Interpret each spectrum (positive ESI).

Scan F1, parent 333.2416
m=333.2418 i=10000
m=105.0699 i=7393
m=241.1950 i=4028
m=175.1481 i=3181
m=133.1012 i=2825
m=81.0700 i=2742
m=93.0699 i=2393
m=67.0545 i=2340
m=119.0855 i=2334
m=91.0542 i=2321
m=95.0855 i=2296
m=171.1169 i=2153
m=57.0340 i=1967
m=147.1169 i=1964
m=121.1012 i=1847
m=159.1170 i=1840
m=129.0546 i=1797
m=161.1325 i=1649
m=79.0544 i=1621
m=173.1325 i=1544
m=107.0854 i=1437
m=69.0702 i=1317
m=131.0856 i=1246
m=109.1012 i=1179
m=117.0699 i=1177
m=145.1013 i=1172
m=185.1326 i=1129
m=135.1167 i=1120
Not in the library, but it fragments like *OCC1CO1 with * = one 20:4 acyl chain offset by -28.0313 = -C2H4. Likely C21H32O3, observed as [M+H]+. Most simply C2H4 fewer (chain two carbons shorter), position undetermined. The scaffold is a hypothesis. RT 237 s.
Peak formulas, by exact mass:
  57.0340 C3H5O+
  67.0545 C5H7+
  79.0544 C6H7+
  81.0700 C6H9+
  91.0542 C7H7+
  93.0699 C7H9+
  95.0855 C7H11+
  105.0699 C8H9+
  107.0854 C8H11+
  109.1012 C8H13+
  117.0699 C9H9+
  119.0855 C9H11+
  121.1012 C9H13+
  129.0546 C6H9O3+
  131.0856 C10H11+
  133.1012 C10H13+
  135.1167 C10H15+ (C11H18O3 lost)
  145.1013 C11H13+ (C10H20O3 lost)
  147.1169 C11H15+ (C10H18O3 lost)
  159.1170 C12H15+ (C9H18O3 lost)
  161.1325 C12H17+ (C9H16O3 lost)
  171.1169 C13H15+ (C8H18O3 lost)
  175.1481 C13H19+ (C8H14O3 lost)
  185.1326 C14H17+ (C7H16O3 lost)
  241.1950 C18H25+ (C3H8O3 lost)
  333.2418 C21H33O3+ (precursor)

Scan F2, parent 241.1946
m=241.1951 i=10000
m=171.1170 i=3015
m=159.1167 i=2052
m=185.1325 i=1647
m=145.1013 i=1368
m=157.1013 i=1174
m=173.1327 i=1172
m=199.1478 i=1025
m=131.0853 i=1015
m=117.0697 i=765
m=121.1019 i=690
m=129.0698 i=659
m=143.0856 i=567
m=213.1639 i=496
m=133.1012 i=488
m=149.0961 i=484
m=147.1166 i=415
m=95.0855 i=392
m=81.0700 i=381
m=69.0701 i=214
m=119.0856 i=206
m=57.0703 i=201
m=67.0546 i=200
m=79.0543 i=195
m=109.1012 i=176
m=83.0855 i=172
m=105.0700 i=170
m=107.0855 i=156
The ion is C18H25+. RT 241 s.
Peak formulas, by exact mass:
  57.0703 C4H9+ (C14H16 lost)
  67.0546 C5H7+ (C13H18 lost)
  69.0701 C5H9+ (C13H16 lost)
  79.0543 C6H7+ (C12H18 lost)
  81.0700 C6H9+ (C12H16 lost)
  83.0855 C6H11+ (C12H14 lost)
  95.0855 C7H11+ (C11H14 lost)
  105.0700 C8H9+ (C10H16 lost)
  107.0855 C8H11+ (C10H14 lost)
  109.1012 C8H13+ (C10H12 lost)
  117.0697 C9H9+ (C9H16 lost)
  119.0856 C9H11+ (C9H14 lost)
  121.1019 C9H13+ (C9H12 lost)
  129.0698 C10H9+ (C8H16 lost)
  131.0853 C10H11+ (C8H14 lost)
  133.1012 C10H13+ (C8H12 lost)
  143.0856 C11H11+ (C7H14 lost)
  145.1013 C11H13+ (C7H12 lost)
  147.1166 C11H15+ (C7H10 lost)
  157.1013 C12H13+ (C6H12 lost)
  159.1167 C12H15+ (C6H10 lost)
  171.1170 C13H15+ (C5H10 lost)
  173.1327 C13H17+ (C5H8 lost)
  185.1325 C14H17+ (C4H8 lost)
  199.1478 C15H19+ (C3H6 lost)
  213.1639 C16H21+ (C2H4 lost)
  241.1951 C18H25+ (precursor)

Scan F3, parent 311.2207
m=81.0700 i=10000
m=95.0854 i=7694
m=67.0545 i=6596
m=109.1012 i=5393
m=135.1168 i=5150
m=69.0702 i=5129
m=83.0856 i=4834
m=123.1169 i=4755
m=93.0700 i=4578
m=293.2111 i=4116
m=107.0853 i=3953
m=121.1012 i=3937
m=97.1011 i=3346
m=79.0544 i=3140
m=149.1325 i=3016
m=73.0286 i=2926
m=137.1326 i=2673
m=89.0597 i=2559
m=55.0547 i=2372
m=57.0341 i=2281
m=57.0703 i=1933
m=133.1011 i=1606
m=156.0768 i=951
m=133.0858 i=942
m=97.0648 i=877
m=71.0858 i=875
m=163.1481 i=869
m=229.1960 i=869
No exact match. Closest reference: FA 18:2;O ([M+H-H2O]+ 279.2319), shifted by +31.9898 (+O2). That gives C18H31O4+. Likely change: two more oxygens. Treat the relationship as a lead only. RT 243 s.
Peak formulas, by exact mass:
  55.0547 C4H7+
  57.0703 C4H9+
  67.0545 C5H7+
  69.0702 C5H9+
  71.0858 C5H11+
  79.0544 C6H7+
  81.0700 C6H9+
  83.0856 C6H11+
  93.0700 C7H9+
  95.0854 C7H11+
  97.0648 C6H9O+
  97.1011 C7H13+
  107.0853 C8H11+
  109.1012 C8H13+
  121.1012 C9H13+ (C9H18O4 lost)
  123.1169 C9H15+ (C9H16O4 lost)
  133.1011 C10H13+ (C8H18O4 lost)
  135.1168 C10H15+ (C8H16O4 lost)
  137.1326 C10H17+ (C8H14O4 lost)
  149.1325 C11H17+ (C7H14O4 lost)
  163.1481 C12H19+ (C6H12O4 lost)
  293.2111 C18H29O3+ (H2O lost)

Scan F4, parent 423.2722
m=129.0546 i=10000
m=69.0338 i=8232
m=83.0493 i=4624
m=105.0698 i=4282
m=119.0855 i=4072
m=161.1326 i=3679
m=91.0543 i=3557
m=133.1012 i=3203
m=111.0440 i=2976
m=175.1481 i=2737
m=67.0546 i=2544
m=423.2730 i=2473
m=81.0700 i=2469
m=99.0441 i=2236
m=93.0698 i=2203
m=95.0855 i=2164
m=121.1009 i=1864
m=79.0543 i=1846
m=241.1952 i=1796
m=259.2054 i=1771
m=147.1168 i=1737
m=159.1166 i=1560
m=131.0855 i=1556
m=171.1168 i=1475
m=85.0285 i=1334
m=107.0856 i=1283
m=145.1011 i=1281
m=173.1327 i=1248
The ion is C24H39O6+. Likely class: Fatty Acyls. RT 244 s.
Peak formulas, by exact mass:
  67.0546 C5H7+
  69.0338 C4H5O+
  79.0543 C6H7+
  81.0700 C6H9+
  83.0493 C5H7O+
  85.0285 C4H5O2+
  91.0543 C7H7+
  93.0698 C7H9+
  95.0855 C7H11+
  99.0441 C5H7O2+
  105.0698 C8H9+
  107.0856 C8H11+
  111.0440 C6H7O2+
  119.0855 C9H11+
  121.1009 C9H13+
  129.0546 C6H9O3+
  131.0855 C10H11+
  133.1012 C10H13+
  145.1011 C11H13+
  147.1168 C11H15+
  159.1166 C12H15+
  161.1326 C12H17+
  171.1168 C13H15+
  173.1327 C13H17+
  175.1481 C13H19+
  241.1952 C18H25+ (C6H14O6 lost)
  259.2054 C18H27O+ (C6H12O5 lost)
  423.2730 C24H39O6+ (precursor)

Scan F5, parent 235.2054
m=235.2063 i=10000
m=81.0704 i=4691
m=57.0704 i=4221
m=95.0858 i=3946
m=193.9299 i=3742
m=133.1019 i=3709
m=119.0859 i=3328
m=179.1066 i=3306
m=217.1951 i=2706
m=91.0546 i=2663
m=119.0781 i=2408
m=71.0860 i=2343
The ion is C16H27O+. RT 246 s.
Peak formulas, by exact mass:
  57.0704 C4H9+ (C12H18O lost)
  71.0860 C5H11+ (C11H16O lost)
  81.0704 C6H9+ (C10H18O lost)
  91.0546 C7H7+ (C9H20O lost)
  95.0858 C7H11+ (C9H16O lost)
  119.0859 C9H11+ (C7H16O lost)
  133.1019 C10H13+ (C6H14O lost)
  217.1951 C16H25+ (H2O lost)
  235.2063 C16H27O+ (precursor)

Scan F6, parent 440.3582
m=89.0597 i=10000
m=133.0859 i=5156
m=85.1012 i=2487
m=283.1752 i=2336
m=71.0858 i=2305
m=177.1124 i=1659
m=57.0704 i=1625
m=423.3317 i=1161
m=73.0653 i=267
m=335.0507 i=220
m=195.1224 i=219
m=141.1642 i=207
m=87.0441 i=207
Likely formula C22H46O7 ([M+NH4]+, ion C22H50NO7+). RT 258 s.
Candidates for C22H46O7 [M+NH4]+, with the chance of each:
  CCCCCCCCCCOCCOCCOCCOCCOCCOCCO 45%
  CC(C)CCCCCCCOCCOCCOCCOCCOCCOCCO 6%
  not listed 49%
Peak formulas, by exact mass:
  57.0704 C4H9+
  71.0858 C5H11+
  85.1012 C6H13+
  89.0597 C4H9O2+
  133.0859 C6H13O3+
  177.1124 C8H17O4+
  283.1752 C12H27O7+ (C10H23N lost)
  423.3317 C22H47O7+ (NH3 lost)

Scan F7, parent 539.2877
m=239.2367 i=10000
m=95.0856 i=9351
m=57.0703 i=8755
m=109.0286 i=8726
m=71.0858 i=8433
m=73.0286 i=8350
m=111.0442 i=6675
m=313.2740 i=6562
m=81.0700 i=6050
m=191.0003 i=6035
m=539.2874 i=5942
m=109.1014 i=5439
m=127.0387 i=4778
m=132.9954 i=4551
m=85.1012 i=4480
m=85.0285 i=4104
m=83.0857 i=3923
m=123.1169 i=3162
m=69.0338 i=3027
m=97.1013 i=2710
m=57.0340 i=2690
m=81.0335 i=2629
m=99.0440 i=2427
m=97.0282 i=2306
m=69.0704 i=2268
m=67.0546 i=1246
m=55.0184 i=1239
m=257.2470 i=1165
The ion is C25H47O10S+. Another ion of the same compound would help confirm this. RT 260 s.
Peak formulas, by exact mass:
  55.0184 C3H3O+
  57.0340 C3H5O+
  57.0703 C4H9+
  67.0546 C5H7+
  69.0338 C4H5O+
  69.0704 C5H9+
  71.0858 C5H11+
  73.0286 C3H5O2+
  81.0335 C5H5O+
  81.0700 C6H9+
  83.0857 C6H11+
  85.0285 C4H5O2+
  85.1012 C6H13+
  95.0856 C7H11+
  97.0282 C5H5O2+
  97.1013 C7H13+
  99.0440 C5H7O2+
  109.0286 C6H5O2+
  109.1014 C8H13+
  111.0442 C6H7O2+
  123.1169 C9H15+
  127.0387 C6H7O3+
  132.9954 C4H5O3S+
  191.0003 C6H7O5S+
  239.2367 C16H31O+
  257.2470 C16H33O2+
  313.2740 C19H37O3+
  539.2874 C25H47O10S+ (precursor)

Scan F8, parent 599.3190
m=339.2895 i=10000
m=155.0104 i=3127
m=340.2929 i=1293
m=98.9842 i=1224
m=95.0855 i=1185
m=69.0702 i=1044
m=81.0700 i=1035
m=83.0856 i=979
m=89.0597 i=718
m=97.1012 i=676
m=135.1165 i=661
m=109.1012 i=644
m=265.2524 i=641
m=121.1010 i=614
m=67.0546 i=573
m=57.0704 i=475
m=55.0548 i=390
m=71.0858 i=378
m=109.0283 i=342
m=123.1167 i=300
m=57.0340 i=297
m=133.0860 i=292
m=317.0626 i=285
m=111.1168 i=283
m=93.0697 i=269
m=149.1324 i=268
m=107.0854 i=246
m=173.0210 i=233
Lipid LPI 18:1 (C27H51O12P, [M+H]+); chains and positions are not fixed. RT 261 s.
Peak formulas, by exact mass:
  57.0704 C4H9+
  67.0546 C5H7+
  69.0702 C5H9+
  81.0700 C6H9+
  83.0856 C6H11+
  89.0597 C4H9O2+
  95.0855 C7H11+
  97.1012 C7H13+
  98.9842 H4O4P+
  109.1012 C8H13+
  121.1010 C9H13+
  135.1165 C10H15+
  155.0104 C3H8O5P+
  265.2524 C18H33O+
  339.2895 C21H39O3+

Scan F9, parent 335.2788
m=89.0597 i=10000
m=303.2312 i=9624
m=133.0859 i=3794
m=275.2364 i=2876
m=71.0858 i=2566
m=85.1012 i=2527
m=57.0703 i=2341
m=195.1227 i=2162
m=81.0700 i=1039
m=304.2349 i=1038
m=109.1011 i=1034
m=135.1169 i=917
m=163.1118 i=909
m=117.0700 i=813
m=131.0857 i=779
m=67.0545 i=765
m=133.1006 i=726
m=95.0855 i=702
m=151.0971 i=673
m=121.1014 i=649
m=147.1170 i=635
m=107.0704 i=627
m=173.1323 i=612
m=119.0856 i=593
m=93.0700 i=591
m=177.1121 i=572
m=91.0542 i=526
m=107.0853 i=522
Likely formula C18H38O5 ([M+H]+, ion C18H39O5+). RT 264 s.
Candidates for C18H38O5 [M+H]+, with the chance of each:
  2-[2-[2-(2-decoxyethoxy)ethoxy]ethoxy]ethanol, CCCCCCCCCCOCCOCCOCCOCCO 18%
  not listed 82%
Peak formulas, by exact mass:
  57.0703 C4H9+
  67.0545 C5H7+
  71.0858 C5H11+
  81.0700 C6H9+
  85.1012 C6H13+
  91.0542 C7H7+
  93.0700 C7H9+
  95.0855 C7H11+
  107.0704 C4H11O3+
  107.0853 C8H11+
  109.1011 C8H13+
  117.0700 C9H9+
  119.0856 C9H11+
  121.1014 C9H13+
  131.0857 C10H11+
  133.1006 C10H13+
  135.1169 C10H15+
  147.1170 C11H15+ (C7H24O5 lost)
  151.0971 C6H15O4+ (C12H24O lost)
  163.1118 C11H15O+ (C7H24O4 lost)
  173.1323 C13H17+ (C5H22O5 lost)
  195.1227 C8H19O5+ (C10H20 lost)

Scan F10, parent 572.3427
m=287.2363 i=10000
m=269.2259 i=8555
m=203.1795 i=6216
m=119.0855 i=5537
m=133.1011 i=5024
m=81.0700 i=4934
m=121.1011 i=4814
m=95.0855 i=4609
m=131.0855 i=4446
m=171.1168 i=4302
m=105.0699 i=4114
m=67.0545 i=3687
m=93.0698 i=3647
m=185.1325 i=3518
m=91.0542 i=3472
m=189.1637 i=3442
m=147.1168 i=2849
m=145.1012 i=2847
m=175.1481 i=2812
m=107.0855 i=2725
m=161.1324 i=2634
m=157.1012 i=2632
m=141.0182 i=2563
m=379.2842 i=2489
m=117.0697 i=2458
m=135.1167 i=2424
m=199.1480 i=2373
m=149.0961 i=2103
Likely formula C29H46O10 ([M+NH4]+, ion C29H50NO10+). RT 266 s.
Peak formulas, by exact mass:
  67.0545 C5H7+
  81.0700 C6H9+
  91.0542 C7H7+
  93.0698 C7H9+
  95.0855 C7H11+
  105.0699 C8H9+
  107.0855 C8H11+
  117.0697 C9H9+
  119.0855 C9H11+
  121.1011 C9H13+
  131.0855 C10H11+
  133.1011 C10H13+
  135.1167 C10H15+
  141.0182 C6H5O4+
  145.1012 C11H13+
  147.1168 C11H15+
  149.0961 C10H13O+
  157.1012 C12H13+
  161.1324 C12H17+
  171.1168 C13H15+
  175.1481 C13H19+
  185.1325 C14H17+
  189.1637 C14H21+
  199.1480 C15H19+
  203.1795 C15H23+
  269.2259 C20H29+
  287.2363 C20H31O+
  379.2842 C23H39O4+ (C6H11NO6 lost)

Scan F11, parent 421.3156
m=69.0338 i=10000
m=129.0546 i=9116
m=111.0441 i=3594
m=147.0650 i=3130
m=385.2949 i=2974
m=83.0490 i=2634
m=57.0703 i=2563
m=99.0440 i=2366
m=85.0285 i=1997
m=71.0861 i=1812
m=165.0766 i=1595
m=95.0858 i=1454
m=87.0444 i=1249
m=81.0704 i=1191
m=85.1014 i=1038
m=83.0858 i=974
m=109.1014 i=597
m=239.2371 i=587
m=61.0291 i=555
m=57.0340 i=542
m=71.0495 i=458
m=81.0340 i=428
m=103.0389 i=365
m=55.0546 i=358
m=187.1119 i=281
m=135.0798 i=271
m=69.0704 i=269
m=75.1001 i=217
Likely formula C22H44O7 ([M+H]+, ion C22H45O7+). Likely class: Fatty Acyls. RT 283 s.
Candidates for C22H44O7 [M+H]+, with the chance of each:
  2,3,4,5,6-pentahydroxyhexyl hexadecanoate, CCCCCCCCCCCCCCCC(=O)OCC(O)C(O)C(O)C(O)CO 19%
  CCCCCCCCCCCCCCCC(=O)OC(C(O)CO)C(O)C(O)CO 11%
  not listed 70%
Peak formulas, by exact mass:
  57.0340 C3H5O+
  57.0703 C4H9+
  61.0291 C2H5O2+
  69.0338 C4H5O+
  71.0495 C4H7O+
  71.0861 C5H11+
  81.0340 C5H5O+
  81.0704 C6H9+
  83.0490 C5H7O+
  83.0858 C6H11+
  85.0285 C4H5O2+
  85.1014 C6H13+
  87.0444 C4H7O2+
  95.0858 C7H11+
  99.0440 C5H7O2+
  109.1014 C8H13+
  111.0441 C6H7O2+
  129.0546 C6H9O3+
  147.0650 C6H11O4+
  165.0766 C6H13O5+
  239.2371 C16H31O+ (C6H14O6 lost)
  385.2949 C22H41O5+ (2 H2O lost)

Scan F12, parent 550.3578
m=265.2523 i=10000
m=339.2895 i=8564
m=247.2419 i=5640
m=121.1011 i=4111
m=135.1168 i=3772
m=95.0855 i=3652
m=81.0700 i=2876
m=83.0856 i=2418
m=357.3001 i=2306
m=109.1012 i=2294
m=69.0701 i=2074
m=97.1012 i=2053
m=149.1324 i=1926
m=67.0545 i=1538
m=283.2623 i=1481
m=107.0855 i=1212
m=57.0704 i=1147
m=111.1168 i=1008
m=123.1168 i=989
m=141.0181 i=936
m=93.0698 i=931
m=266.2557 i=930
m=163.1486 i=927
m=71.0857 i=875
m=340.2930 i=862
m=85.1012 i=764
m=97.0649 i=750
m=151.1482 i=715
Likely formula C27H48O10 ([M+NH4]+, ion C27H52NO10+). RT 285 s.
Candidates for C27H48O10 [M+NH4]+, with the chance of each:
  CCCCCCCCC=CCCCCCCCC(=O)OCC(O)COC1OC(C(=O)O)C(O)C(O)C1O (in silico) 6%
  CCCCCCCCC=CCCCCCCCC(=O)OCC(CO)OC1OC(C(=O)O)C(O)C(O)C1O (in silico) 6%
  not listed 88%
Peak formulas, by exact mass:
  57.0704 C4H9+
  67.0545 C5H7+
  69.0701 C5H9+
  71.0857 C5H11+
  81.0700 C6H9+
  83.0856 C6H11+
  85.1012 C6H13+
  93.0698 C7H9+
  95.0855 C7H11+
  97.0649 C6H9O+
  97.1012 C7H13+
  107.0855 C8H11+
  109.1012 C8H13+
  111.1168 C8H15+
  121.1011 C9H13+
  123.1168 C9H15+
  135.1168 C10H15+
  141.0181 C6H5O4+
  149.1324 C11H17+
  151.1482 C11H19+
  163.1486 C12H19+
  247.2419 C18H31+
  265.2523 C18H33O+
  283.2623 C18H35O2+
  339.2895 C21H39O3+
  357.3001 C21H41O4+ (C6H11NO6 lost)

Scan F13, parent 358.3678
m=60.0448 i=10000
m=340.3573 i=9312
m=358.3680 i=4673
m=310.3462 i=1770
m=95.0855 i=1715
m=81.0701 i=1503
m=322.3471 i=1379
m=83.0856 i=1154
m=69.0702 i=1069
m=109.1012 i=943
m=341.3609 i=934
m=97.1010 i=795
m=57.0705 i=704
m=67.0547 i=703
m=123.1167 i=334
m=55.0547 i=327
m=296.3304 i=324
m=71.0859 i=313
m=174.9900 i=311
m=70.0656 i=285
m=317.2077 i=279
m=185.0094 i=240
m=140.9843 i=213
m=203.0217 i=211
Likely formula C22H47NO2 ([M+H]+, ion C22H48NO2+). RT 307 s.
Peak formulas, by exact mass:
  57.0705 C4H9+
  60.0448 C2H6NO+
  67.0547 C5H7+
  69.0702 C5H9+
  81.0701 C6H9+
  83.0856 C6H11+
  95.0855 C7H11+
  97.1010 C7H13+
  109.1012 C8H13+
  310.3462 C21H44N+ (CH4O2 lost)
  322.3471 C22H44N+ (2 H2O lost)
  340.3573 C22H46NO+ (H2O lost)
  358.3680 C22H48NO2+ (precursor)

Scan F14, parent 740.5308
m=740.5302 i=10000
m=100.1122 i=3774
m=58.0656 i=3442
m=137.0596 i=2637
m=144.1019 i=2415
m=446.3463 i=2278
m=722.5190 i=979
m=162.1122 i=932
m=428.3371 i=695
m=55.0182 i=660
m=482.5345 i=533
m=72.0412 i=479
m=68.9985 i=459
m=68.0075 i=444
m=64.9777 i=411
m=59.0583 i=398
Ion C41H74NO10+; neutral C41H73NO10, RDBE 6; structure open. RT 312 s.
Peak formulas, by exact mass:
  55.0182 C3H3O+
  58.0656 C3H8N+
  100.1122 C6H14N+
  137.0596 C8H9O2+
  144.1019 C7H14NO2+
  162.1122 C7H16NO3+
  428.3371 C24H46NO5+
  446.3463 C24H48NO6+
  722.5190 C41H72NO9+ (H2O lost)
  740.5302 C41H74NO10+ (precursor)

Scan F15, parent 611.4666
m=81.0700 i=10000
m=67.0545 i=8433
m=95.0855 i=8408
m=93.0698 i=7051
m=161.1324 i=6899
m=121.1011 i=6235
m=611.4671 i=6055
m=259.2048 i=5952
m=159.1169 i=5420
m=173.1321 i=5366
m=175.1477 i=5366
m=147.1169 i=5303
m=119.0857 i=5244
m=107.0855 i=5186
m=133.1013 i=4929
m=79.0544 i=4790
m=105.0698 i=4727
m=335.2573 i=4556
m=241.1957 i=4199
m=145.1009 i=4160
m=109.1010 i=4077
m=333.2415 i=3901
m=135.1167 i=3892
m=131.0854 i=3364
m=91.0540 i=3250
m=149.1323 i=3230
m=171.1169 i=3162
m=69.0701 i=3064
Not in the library, but it fragments like DG 36:6 offset by -2.0157 = -H2. So [M+H]+ of C39H62O5. Most simply two fewer hydrogens (one more ring or double bond), position undetermined. The link is tentative. RT 368 s.
Peak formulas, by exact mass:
  67.0545 C5H7+
  69.0701 C5H9+
  79.0544 C6H7+
  81.0700 C6H9+
  91.0540 C7H7+
  93.0698 C7H9+
  95.0855 C7H11+
  105.0698 C8H9+
  107.0855 C8H11+
  109.1010 C8H13+
  119.0857 C9H11+
  121.1011 C9H13+
  131.0854 C10H11+
  133.1013 C10H13+
  135.1167 C10H15+
  145.1009 C11H13+
  147.1169 C11H15+
  149.1323 C11H17+
  159.1169 C12H15+
  161.1324 C12H17+
  171.1169 C13H15+
  173.1321 C13H17+
  175.1477 C13H19+
  259.2048 C18H27O+
  333.2415 C21H33O3+
  335.2573 C21H35O3+
  611.4671 C39H63O5+ (precursor)

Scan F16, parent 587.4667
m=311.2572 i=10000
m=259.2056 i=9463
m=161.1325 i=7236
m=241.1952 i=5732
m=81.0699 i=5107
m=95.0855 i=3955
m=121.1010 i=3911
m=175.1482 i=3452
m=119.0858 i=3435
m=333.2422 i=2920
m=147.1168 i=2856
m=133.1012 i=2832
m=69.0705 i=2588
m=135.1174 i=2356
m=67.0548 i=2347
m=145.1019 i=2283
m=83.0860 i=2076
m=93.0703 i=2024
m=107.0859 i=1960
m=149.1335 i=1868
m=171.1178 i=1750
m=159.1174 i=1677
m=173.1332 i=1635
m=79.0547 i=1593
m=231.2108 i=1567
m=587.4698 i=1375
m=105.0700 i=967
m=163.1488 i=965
Ion formula probably C37H63O5+. RT 376 s.
Peak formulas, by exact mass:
  67.0548 C5H7+
  69.0705 C5H9+
  79.0547 C6H7+
  81.0699 C6H9+
  83.0860 C6H11+
  93.0703 C7H9+
  95.0855 C7H11+
  105.0700 C8H9+
  107.0859 C8H11+
  119.0858 C9H11+
  121.1010 C9H13+
  133.1012 C10H13+
  135.1174 C10H15+
  145.1019 C11H13+
  147.1168 C11H15+
  149.1335 C11H17+
  159.1174 C12H15+
  161.1325 C12H17+
  163.1488 C12H19+
  171.1178 C13H15+
  173.1332 C13H17+
  175.1482 C13H19+
  231.2108 C17H27+
  241.1952 C18H25+
  259.2056 C18H27O+
  311.2572 C19H35O3+
  333.2422 C21H33O3+
  587.4698 C37H63O5+ (precursor)

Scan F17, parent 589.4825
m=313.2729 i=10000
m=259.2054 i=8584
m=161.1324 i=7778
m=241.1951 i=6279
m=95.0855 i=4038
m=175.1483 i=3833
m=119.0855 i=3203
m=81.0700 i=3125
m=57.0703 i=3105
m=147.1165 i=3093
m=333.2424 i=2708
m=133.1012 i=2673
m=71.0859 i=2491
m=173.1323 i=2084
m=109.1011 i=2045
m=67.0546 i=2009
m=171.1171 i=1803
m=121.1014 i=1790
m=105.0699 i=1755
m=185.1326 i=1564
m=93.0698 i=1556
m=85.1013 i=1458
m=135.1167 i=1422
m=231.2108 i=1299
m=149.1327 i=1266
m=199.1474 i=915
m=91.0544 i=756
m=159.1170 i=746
Likely formula C37H64O5 ([M+H]+, ion C37H65O5+). RT 389 s.
Peak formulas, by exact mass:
  57.0703 C4H9+
  67.0546 C5H7+
  71.0859 C5H11+
  81.0700 C6H9+
  85.1013 C6H13+
  91.0544 C7H7+
  93.0698 C7H9+
  95.0855 C7H11+
  105.0699 C8H9+
  109.1011 C8H13+
  119.0855 C9H11+
  121.1014 C9H13+
  133.1012 C10H13+
  135.1167 C10H15+
  147.1165 C11H15+
  149.1327 C11H17+
  159.1170 C12H15+
  161.1324 C12H17+
  171.1171 C13H15+
  173.1323 C13H17+
  175.1483 C13H19+
  185.1326 C14H17+
  199.1474 C15H19+
  231.2108 C17H27+
  241.1951 C18H25+
  259.2054 C18H27O+
  313.2729 C19H37O3+
  333.2424 C21H33O3+

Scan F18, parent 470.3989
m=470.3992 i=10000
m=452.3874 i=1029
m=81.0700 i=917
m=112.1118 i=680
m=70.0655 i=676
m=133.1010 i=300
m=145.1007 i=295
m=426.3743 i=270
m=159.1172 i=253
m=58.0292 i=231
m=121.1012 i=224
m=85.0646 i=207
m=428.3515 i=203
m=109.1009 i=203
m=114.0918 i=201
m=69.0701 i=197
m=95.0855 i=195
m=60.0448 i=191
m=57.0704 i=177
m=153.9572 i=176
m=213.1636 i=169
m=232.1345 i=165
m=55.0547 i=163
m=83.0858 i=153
The ion is C31H52NO2+. RT 427 s.
Peak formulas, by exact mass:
  55.0547 C4H7+
  57.0704 C4H9+
  58.0292 C2H4NO+
  60.0448 C2H6NO+
  69.0701 C5H9+
  70.0655 C4H8N+
  81.0700 C6H9+
  83.0858 C6H11+
  85.0646 C5H9O+
  95.0855 C7H11+
  109.1009 C8H13+
  112.1118 C7H14N+
  114.0918 C6H12NO+
  121.1012 C9H13+
  133.1010 C10H13+
  145.1007 C11H13+
  159.1172 C12H15+
  213.1636 C16H21+
  232.1345 C14H18NO2+
  426.3743 C29H48NO+ (C2H4O lost)
  428.3515 C28H46NO2+ (C3H6 lost)
  452.3874 C31H50NO+ (H2O lost)
  470.3992 C31H52NO2+ (precursor)

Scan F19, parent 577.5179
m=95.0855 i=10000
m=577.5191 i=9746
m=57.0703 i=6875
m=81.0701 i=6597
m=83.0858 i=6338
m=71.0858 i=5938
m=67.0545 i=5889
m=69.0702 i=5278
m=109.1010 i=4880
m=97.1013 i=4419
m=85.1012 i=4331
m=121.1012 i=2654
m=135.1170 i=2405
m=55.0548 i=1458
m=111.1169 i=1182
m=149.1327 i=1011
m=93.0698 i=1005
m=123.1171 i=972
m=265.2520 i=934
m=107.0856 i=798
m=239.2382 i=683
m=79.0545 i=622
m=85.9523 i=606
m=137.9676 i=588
The ion is C37H69O4+. RT 448 s.
Peak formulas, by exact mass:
  55.0548 C4H7+
  57.0703 C4H9+
  67.0545 C5H7+
  69.0702 C5H9+
  71.0858 C5H11+
  79.0545 C6H7+
  81.0701 C6H9+
  83.0858 C6H11+
  85.1012 C6H13+
  93.0698 C7H9+
  95.0855 C7H11+
  97.1013 C7H13+
  107.0856 C8H11+
  109.1010 C8H13+
  111.1169 C8H15+
  121.1012 C9H13+
  123.1171 C9H15+
  135.1170 C10H15+
  149.1327 C11H17+
  239.2382 C16H31O+
  265.2520 C18H33O+
  577.5191 C37H69O4+ (precursor)

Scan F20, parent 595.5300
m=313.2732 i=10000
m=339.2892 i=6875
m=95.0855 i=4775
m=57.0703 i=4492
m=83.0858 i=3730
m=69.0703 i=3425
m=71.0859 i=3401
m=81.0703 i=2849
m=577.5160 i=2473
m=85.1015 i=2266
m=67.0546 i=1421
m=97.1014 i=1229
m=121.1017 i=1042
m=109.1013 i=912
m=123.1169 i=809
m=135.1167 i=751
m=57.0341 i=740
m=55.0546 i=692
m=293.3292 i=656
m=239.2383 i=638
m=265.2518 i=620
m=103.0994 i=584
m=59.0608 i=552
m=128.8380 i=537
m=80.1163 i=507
Likely formula C37H70O5 ([M+H]+, ion C37H71O5+). Likely class: Glycerolipids. RT 449 s.
Peak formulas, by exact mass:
  55.0546 C4H7+
  57.0341 C3H5O+
  57.0703 C4H9+
  67.0546 C5H7+
  69.0703 C5H9+
  71.0859 C5H11+
  81.0703 C6H9+
  83.0858 C6H11+
  85.1015 C6H13+
  95.0855 C7H11+
  97.1014 C7H13+
  109.1013 C8H13+
  121.1017 C9H13+
  123.1169 C9H15+
  135.1167 C10H15+
  239.2383 C16H31O+
  265.2518 C18H33O+
  313.2732 C19H37O3+
  339.2892 C21H39O3+
  577.5160 C37H69O4+ (H2O lost)

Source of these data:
Source given for the study: environmental samples
Instrument: Q Exactive
Preparation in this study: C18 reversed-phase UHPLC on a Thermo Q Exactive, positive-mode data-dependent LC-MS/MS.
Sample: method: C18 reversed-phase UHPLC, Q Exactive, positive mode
Project: EMP 500 Metabolomics
